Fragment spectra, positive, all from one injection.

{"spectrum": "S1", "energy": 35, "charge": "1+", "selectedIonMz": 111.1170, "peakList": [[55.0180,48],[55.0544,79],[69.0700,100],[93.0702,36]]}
The ion is C8H15+. Estimated probability 1.00. Elutes at 484 s.
Assigned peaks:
  m/z 55.0544 C4H7+ (C4H8 lost)
  m/z 69.0700 C5H9+ (C3H6 lost)

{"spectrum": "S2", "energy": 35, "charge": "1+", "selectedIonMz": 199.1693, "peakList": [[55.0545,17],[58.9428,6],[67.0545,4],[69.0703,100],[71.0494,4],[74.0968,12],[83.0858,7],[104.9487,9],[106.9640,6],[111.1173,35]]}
The ion is C12H23O2+. Estimated probability 1.00. Elutes at 484 s.
Assigned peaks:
  m/z 55.0545 C4H7+
  m/z 69.0703 C5H9+
  m/z 83.0858 C6H11+
  m/z 111.1173 C8H15+ (C4H8O2 lost)

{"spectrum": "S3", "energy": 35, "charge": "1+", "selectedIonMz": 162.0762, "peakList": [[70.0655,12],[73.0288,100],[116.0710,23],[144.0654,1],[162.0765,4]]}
The ion is C6H12NO4+. Estimated probability 0.99. Elutes at 485 s.
Assigned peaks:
  m/z 70.0655 C4H8N+ (C2H4O4 lost)
  m/z 73.0288 C3H5O2+ (C3H7NO2 lost)
  m/z 116.0710 C5H10NO2+ (CH2O2 lost)
  m/z 162.0765 C6H12NO4+ (precursor)

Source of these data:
Sample origin: Vibrio cholerae
MS platform: Thermo Fusion Orbitrap
Material: bacterial cells
Method: rp pos
Strain: N16961 background
Sample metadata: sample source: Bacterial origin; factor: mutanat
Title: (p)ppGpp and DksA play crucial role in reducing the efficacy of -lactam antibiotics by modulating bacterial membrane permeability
